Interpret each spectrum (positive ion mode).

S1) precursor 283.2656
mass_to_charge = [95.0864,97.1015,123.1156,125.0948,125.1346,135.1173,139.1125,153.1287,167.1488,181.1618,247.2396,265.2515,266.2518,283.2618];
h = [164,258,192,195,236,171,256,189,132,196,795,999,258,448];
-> The ion is C18H35O2+. Estimated probability 0.94. RT = 7.8 min.
Peak assignments: 95.0864 C7H11+ loss of C11H24O2; 97.1015 C7H13+ loss of C11H22O2; 123.1156 C9H15+ loss of C9H20O2; 125.0948 C8H13O+ loss of C10H22O; 135.1173 C10H15+ loss of C8H20O2; 139.1125 C9H15O+ loss of C9H20O; 153.1287 C10H17O+ loss of C8H18O; 247.2396 C18H31+ loss of 2 H2O; 265.2515 C18H33O+ loss of H2O; 283.2618 C18H35O2+ (precursor)

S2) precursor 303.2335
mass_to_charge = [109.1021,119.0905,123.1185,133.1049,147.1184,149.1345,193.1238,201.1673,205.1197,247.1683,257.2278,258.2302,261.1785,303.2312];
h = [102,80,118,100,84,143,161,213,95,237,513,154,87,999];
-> The ion is C20H31O2+. Estimated probability 0.97. RT = 5.7 min.
Peak assignments: 109.1021 C8H13+ loss of C12H18O2; 123.1185 C9H15+ loss of C11H16O2; 147.1184 C11H15+ loss of C9H16O2; 193.1238 C12H17O2+ loss of C8H14; 205.1197 C13H17O2+ loss of C7H14; 247.1683 C16H23O2+ loss of C4H8; 257.2278 C19H29+ loss of CH2O2; 303.2312 C20H31O2+ (precursor)

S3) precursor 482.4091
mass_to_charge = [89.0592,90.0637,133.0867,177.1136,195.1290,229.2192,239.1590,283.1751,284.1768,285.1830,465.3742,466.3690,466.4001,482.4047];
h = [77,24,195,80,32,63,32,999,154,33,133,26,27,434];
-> Ion C25H56NO7+, likely [M+NH4]+ of C25H52O7; structure open. Class: Organooxygen compounds. Estimated probability 0.94. RT = 7.0 min.
Ranked candidates for C25H52O7 [M+NH4]+: CCCCCCCCCCCCCOCCOCCOCCOCCOCCOCCO: 30%; CCCCCCCCCCCC(C)OCCOCCOCCOCCOCCOCCO (in silico): 6%; CCCCCCC(CCCCC)COCCOCCOCCOCCOCCOCCO: 3%; other: 61%
Peak assignments: 283.1751 C12H27O7+ loss of C13H29N; 465.3742 C25H53O7+ loss of NH3; 482.4047 C25H56NO7+ (precursor)

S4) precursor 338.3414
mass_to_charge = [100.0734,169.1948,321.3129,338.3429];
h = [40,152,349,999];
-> The ion is C22H44NO+. Estimated probability 1.00. RT = 9.5 min.
Peak assignments: 169.1948 C12H25+ loss of C10H19NO; 321.3129 C22H41O+ loss of NH3; 338.3429 C22H44NO+ (precursor)

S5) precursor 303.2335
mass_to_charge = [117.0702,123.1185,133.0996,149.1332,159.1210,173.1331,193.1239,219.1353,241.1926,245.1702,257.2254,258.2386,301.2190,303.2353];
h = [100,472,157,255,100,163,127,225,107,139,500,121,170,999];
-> The ion is C20H31O2+. Estimated probability 0.97. RT = 5.4 min.
Peak assignments: 117.0702 C9H9+ loss of C11H22O2; 123.1185 C9H15+ loss of C11H16O2; 133.0996 C10H13+ loss of C10H18O2; 149.1332 C11H17+ loss of C9H14O2; 173.1331 C13H17+ loss of C7H14O2; 193.1239 C12H17O2+ loss of C8H14; 219.1353 C14H19O2+ loss of C6H12; 241.1926 C18H25+ loss of C2H6O2; 257.2254 C19H29+ loss of CH2O2

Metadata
Sample origin: Homo sapiens
Mass spectrometer: maXis
Preparation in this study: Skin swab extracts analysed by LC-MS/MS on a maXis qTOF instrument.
Material: skin swab extract
Project: skin swabs
MassIVE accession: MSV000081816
